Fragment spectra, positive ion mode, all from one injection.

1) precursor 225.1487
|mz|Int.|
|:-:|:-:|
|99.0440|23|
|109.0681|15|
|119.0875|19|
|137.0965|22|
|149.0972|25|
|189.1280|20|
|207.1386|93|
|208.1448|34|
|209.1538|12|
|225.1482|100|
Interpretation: The ion is C13H21O3+. (p = 0.98). Observed at 203 s.

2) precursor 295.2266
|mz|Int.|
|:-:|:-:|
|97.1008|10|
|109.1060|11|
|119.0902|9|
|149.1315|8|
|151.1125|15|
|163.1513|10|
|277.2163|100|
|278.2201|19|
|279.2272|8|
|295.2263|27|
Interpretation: Fragments: 277.2163 C18H29O2+, 151.1125 C10H15O+. The ion is C18H31O3+. (p = 1.00). Observed at 382 s.

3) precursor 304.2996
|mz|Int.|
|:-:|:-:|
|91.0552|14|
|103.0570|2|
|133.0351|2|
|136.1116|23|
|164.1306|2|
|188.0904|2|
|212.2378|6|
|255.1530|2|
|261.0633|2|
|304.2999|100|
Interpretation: Fragments: 212.2378 C14H30N+, 136.1116 C9H14N+, 91.0552 C7H7+. The ion is C21H38N+. Class: Benzene and substituted derivatives. (p = 0.99). Observed at 344 s.

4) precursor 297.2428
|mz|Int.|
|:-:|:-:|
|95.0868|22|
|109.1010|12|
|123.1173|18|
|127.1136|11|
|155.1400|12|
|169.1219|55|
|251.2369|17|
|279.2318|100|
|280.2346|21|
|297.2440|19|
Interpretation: Peaks explained: 279.2318 C18H31O2+, 251.2369 C17H31O+, 169.1219 C10H17O2+, 123.1173 C9H15+, 109.1010 C8H13+. The ion is C18H33O3+. (p = 1.00). Observed at 396 s.

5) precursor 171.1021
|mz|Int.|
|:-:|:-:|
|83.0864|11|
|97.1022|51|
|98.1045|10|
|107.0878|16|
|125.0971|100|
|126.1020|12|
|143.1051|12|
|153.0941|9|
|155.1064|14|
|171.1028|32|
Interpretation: Fragments: 125.0971 C8H13O+, 97.1022 C7H13+, 83.0864 C6H11+. The ion is C9H15O3+. (p = 0.98). Observed at 200 s.
Possible structures for C9H14O3 [M+H]+ (probability): 5% 3-butyl-3-methyloxolane-2,5-dione, CCCCC1(C)CC(=O)OC1=O | 5% 3,3,4,4-tetramethyloxane-2,6-dione, CC1(C)CC(=O)OC(=O)C1(C)C | 3% 3-methyl-3-propyloxane-2,6-dione, CCCC1(C)CCC(=O)OC1=O | 87% something else

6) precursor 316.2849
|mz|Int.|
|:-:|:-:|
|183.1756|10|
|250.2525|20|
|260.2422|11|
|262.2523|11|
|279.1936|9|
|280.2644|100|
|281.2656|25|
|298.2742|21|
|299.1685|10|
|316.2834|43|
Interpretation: Peaks explained: 298.2742 C18H36NO2+, 280.2644 C18H34NO+, 250.2525 C17H32N+. The ion is C18H38NO3+. (p = 0.96). Observed at 302 s.
Possible structures for C18H37NO3 [M+H]+ (probability): 18% Prosopine, CC(O)CCCCCCCCCCC1CCC(O)C(CO)N1 | 82% something else

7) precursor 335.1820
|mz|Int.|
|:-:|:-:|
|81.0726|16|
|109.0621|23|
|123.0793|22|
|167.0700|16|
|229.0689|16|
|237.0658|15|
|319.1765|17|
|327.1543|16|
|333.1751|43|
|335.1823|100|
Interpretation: No annotation. Observed at 220 s.

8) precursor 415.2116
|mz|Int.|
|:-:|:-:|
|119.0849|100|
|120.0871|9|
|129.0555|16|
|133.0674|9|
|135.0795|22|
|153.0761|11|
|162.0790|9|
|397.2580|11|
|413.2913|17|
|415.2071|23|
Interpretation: Main product ions: 153.0761 C5H13O5+, 135.0795 C9H11O+, 129.0555 C6H9O3+, 119.0849 C9H11+. The ion is C24H31O6+. (p = 0.94). Observed at 332 s.

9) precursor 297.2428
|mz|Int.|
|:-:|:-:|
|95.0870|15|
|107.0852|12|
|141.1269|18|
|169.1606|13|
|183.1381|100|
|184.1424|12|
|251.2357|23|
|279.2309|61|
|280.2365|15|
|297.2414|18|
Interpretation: Peaks explained: 279.2309 C18H31O2+, 251.2357 C17H31O+, 183.1381 C11H19O2+, 141.1269 C9H17O+, 107.0852 C8H11+. The ion is C18H33O3+. (p = 1.00). Observed at 398 s.

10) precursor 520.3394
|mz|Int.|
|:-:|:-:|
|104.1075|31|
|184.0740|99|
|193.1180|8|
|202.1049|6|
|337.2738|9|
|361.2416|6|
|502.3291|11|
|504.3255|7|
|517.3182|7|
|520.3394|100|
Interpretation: Lipid: LPC 18:2 (C26H50NO7P, [M+H]+). Observed at 354 s.

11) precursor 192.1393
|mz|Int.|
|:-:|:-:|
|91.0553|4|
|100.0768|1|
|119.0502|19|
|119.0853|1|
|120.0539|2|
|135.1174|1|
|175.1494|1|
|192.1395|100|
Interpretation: Fragment formulas: 135.1174 C10H15+, 119.0502 C8H7O+. The ion is C12H18NO+. (p = 1.00). Observed at 266 s.

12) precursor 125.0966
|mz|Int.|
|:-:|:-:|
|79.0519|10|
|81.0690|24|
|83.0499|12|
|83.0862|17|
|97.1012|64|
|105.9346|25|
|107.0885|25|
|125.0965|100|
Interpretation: Main product ions: 97.1012 C7H13+, 83.0862 C6H11+, 83.0499 C5H7O+, 81.0690 C6H9+. The ion is C8H13O+. (p = 1.00). Observed at 201 s.
Possible structures for C8H12O [M+H]+ (probability): 4% 2,5,5-trimethylcyclopent-2-en-1-one, CC1=CCC(C)(C)C1=O | 4% 2,3-Dimethyl-2-cyclohexen-1-one, CC1=C(C)C(=O)CCC1 | 3% 3,5-dimethylhexa-2,4-dienal, CC(C)=CC(C)=CC=O | 3% CC1=C(C=O)C(C)CC1 (in silico) | 86% something else

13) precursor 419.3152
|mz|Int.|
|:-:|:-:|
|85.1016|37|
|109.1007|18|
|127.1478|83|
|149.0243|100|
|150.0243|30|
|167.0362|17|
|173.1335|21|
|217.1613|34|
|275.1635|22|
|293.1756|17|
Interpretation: Assigned ions: 275.1635 C17H23O3+, 173.1335 C13H17+, 149.0243 C8H5O3+, 127.1478 C9H19+, 109.1007 C8H13+, 85.1016 C6H13+. The ion is C26H43O4+. Class: Benzene and substituted derivatives. (p = 0.94). Observed at 539 s.
Possible structures for C26H42O4 [M+H]+ (probability): 9% Diisononyl phthalate, CC(C)CCCCCCOC(=O)c1ccccc1C(=O)OCCCCCCC(C)C | 7% Octyl decyl phthalate, CCCCCCCCCCOC(=O)c1ccccc1C(=O)OCCCCCCCC | 4% Bis(3,5,5-trimethylhexyl) phthalate, CC(CCOC(=O)c1ccccc1C(=O)OCCC(C)CC(C)(C)C)CC(C)(C)C | 3% bis(4,5,5-trimethylhexyl) benzene-1,2-dicarboxylate, CC(CCCOC(=O)c1ccccc1C(=O)OCCCC(C)C(C)(C)C)C(C)(C)C | 77% something else

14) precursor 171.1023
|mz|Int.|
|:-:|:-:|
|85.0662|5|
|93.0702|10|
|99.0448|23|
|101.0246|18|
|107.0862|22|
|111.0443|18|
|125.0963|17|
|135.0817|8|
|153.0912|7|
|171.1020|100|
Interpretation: Peaks explained: 111.0443 C6H7O2+, 107.0862 C8H11+, 99.0448 C5H7O2+. C9H15O3+; most likely C9H14O3 as [M+H]+. No structure assigned. (p = 0.93). Observed at 258 s.

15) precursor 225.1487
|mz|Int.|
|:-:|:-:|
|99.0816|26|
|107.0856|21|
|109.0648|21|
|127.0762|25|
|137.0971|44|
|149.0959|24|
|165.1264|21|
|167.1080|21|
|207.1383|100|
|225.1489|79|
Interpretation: Fragments: 207.1383 C13H19O2+, 149.0959 C10H13O+, 137.0971 C9H13O+, 127.0762 C7H11O2+. The ion is C13H21O3+. (p = 0.98). Observed at 201 s.

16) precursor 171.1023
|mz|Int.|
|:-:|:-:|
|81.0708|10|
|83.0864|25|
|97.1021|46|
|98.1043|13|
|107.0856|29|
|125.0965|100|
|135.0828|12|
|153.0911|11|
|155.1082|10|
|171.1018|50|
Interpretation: Main product ions: 125.0965 C8H13O+, 107.0856 C8H11+, 97.1021 C7H13+. The ion is C9H15O3+. (p = 1.00). Observed at 202 s.

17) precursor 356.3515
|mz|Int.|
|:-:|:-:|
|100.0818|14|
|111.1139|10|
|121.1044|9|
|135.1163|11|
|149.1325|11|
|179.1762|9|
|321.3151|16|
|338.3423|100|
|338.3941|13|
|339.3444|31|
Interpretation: Fragments: 338.3423 C22H44NO+, 321.3151 C22H41O+, 149.1325 C11H17+, 135.1163 C10H15+. The ion is C22H46NO2+. (p = 0.98). Observed at 445 s.

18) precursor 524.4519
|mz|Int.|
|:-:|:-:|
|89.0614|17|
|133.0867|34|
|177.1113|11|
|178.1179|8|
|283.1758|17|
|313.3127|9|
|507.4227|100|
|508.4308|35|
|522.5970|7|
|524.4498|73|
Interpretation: Assigned ions: 507.4227 C28H59O7+, 283.1758 C12H27O7+. C28H62NO7+; most likely C28H58O7 as [M+NH4]+. No structure assigned. Class: Organooxygen compounds. (p = 0.94). Observed at 494 s.
Possible structures for C28H58O7 [M+NH4]+ (probability): 52% CCCCCCCCCCCCCCCCOCCOCCOCCOCCOCCOCCO | 48% something else

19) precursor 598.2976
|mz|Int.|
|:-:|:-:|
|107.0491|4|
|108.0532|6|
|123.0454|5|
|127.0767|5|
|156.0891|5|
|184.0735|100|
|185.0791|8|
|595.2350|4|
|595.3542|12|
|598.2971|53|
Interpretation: Unassigned. Observed at 231 s.

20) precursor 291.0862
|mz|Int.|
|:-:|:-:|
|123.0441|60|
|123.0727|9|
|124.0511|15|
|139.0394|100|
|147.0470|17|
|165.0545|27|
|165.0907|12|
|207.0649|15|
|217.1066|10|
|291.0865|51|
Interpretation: Main product ions: 207.0649 C11H11O4+, 165.0545 C9H9O3+, 139.0394 C7H7O3+, 123.0441 C7H7O2+. The ion is C15H15O6+. (p = 1.00). Observed at 147 s.
Possible structures for C15H14O6 [M+H]+ (probability): 24% epicatechin, Oc1cc(O)c2c(c1)OC(c1ccc(O)c(O)c1)C(O)C2 | 3% 2-(2,3-dihydroxyphenyl)-3,4-dihydro-2H-chromene-3,5,7-triol, Oc1cc(O)c2c(c1)OC(c1cccc(O)c1O)C(O)C2 | 73% something else

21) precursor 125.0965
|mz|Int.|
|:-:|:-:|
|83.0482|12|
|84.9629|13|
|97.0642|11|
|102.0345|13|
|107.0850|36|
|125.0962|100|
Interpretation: Main product ions: 107.0850 C8H11+, 83.0482 C5H7O+. C8H13O+; most likely C8H12O as [M+H]+. No structure assigned. (p = 0.90). Observed at 164 s.
Possible structures for C8H12O [M+H]+ (probability): 25% 2-butylfuran, CCCCc1ccco1 | 10% 2,3-Dimethyl-2-cyclohexen-1-one, CC1=C(C)C(=O)CCC1 | 5% 4-ethenylcyclohex-2-en-1-ol, C=CC1C=CC(O)CC1 | 60% something else

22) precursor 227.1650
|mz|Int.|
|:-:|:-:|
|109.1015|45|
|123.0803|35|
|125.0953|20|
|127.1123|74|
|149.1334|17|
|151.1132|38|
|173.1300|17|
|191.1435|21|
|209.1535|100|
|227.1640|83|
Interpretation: Main product ions: 209.1535 C13H21O2+, 127.1123 C8H15O+, 109.1015 C8H13+. The ion is C13H23O3+. (p = 1.00). Observed at 192 s.

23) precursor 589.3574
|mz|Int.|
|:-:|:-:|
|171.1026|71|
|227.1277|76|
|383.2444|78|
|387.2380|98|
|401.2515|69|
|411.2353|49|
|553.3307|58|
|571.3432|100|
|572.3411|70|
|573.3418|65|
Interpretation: Unknown. Observed at 336 s.

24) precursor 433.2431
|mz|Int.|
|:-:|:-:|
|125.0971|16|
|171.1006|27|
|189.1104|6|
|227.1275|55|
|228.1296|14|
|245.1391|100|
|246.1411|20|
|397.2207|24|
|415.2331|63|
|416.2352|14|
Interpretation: Fragment formulas: 415.2331 C21H35O8+, 245.1391 C12H21O5+, 227.1275 C12H19O4+. Tentative composition C21H37O9+. Observed at 270 s.

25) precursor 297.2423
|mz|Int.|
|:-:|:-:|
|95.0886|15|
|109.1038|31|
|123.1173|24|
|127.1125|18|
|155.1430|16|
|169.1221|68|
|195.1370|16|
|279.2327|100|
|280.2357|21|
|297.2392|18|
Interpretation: Peaks explained: 279.2327 C18H31O2+, 195.1370 C12H19O2+, 169.1221 C10H17O2+, 155.1430 C10H19O+, 127.1125 C8H15O+, 123.1173 C9H15+. The ion is C18H33O3+. (p = 1.00). Observed at 395 s.

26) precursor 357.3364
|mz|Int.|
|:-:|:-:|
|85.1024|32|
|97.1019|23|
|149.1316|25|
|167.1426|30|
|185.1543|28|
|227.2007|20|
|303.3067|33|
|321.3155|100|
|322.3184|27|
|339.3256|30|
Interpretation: Peaks explained: 321.3155 C22H41O+, 303.3067 C22H39+. C22H45O3+; most likely C22H44O3 as [M+H]+. No structure assigned. Class: Fatty Acyls. (p = 0.99). Observed at 473 s.

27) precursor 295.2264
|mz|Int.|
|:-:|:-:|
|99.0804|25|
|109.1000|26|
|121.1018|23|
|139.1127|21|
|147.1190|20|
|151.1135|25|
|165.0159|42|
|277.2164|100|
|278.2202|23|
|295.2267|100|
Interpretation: Peaks explained: 277.2164 C18H29O2+, 139.1127 C9H15O+, 121.1018 C9H13+, 99.0804 C6H11O+. The ion is C18H31O3+. (p = 1.00). Observed at 349 s.

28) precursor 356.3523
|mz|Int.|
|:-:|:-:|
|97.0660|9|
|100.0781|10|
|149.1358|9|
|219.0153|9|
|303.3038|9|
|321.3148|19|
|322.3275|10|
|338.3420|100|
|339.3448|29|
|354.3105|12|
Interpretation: Main product ions: 338.3420 C22H44NO+, 321.3148 C22H41O+, 303.3038 C22H39+. The ion is C22H46NO2+. (p = 0.99). Observed at 442 s.

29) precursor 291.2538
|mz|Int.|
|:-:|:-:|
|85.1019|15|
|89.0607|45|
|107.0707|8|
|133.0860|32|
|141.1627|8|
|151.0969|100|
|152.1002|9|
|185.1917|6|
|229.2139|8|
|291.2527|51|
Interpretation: Fragment formulas: 151.0969 C6H15O4+, 107.0707 C4H11O3+, 85.1019 C6H13+. C16H35O4+; most likely C16H34O4 as [M+H]+. No structure assigned. (p = 0.93). Observed at 370 s.
Possible structures for C16H34O4 [M+H]+ (probability): 30% 2-[2-(2-decoxyethoxy)ethoxy]ethanol, CCCCCCCCCCOCCOCCOCCO | 16% 2-[2-[2-(8-methylnonoxy)ethoxy]ethoxy]ethanol, CC(C)CCCCCCCOCCOCCOCCO | 6% 2-[2-[2-(7-methylnonoxy)ethoxy]ethoxy]ethanol, CCC(C)CCCCCCOCCOCCOCCO | 6% 2-[2-[2-(3-methylnonoxy)ethoxy]ethoxy]ethanol, CCCCCCC(C)CCOCCOCCOCCO | 42% something else

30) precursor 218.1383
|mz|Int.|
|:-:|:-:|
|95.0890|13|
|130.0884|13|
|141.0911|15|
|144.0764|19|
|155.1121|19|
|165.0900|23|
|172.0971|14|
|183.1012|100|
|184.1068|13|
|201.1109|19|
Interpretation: Fragments: 201.1109 C10H17O4+, 183.1012 C10H15O3+, 165.0900 C10H13O2+. The ion is C10H20NO4+. (p = 1.00). Observed at 148 s.

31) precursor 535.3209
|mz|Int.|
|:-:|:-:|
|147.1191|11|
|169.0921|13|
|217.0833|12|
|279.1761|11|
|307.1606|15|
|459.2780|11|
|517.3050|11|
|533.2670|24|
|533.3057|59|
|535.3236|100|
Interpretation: No annotation. Observed at 283 s.

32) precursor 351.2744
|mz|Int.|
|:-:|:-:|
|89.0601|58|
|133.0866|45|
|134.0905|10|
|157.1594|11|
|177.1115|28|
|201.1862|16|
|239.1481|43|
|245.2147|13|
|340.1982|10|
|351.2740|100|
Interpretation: Fragments: 239.1481 C10H23O6+, 133.0866 C6H13O3+, 89.0601 C4H9O2+. C18H39O6+; most likely C18H38O6 as [M+H]+. No structure assigned. Class: Organooxygen compounds. (p = 0.93). Observed at 325 s.
Possible structures for C18H38O6 [M+H]+ (probability): 26% 3,6,9,12,15-Pentaoxatricosan-1-ol, CCCCCCCCOCCOCCOCCOCCOCCO | 74% something else

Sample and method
Organism or sample type: Homo sapiens
Mass spectrometer: maXis
Preparation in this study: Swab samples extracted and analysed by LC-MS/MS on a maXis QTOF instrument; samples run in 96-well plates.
Material: skin of right hand
Project: Amazon skin and environmental samples
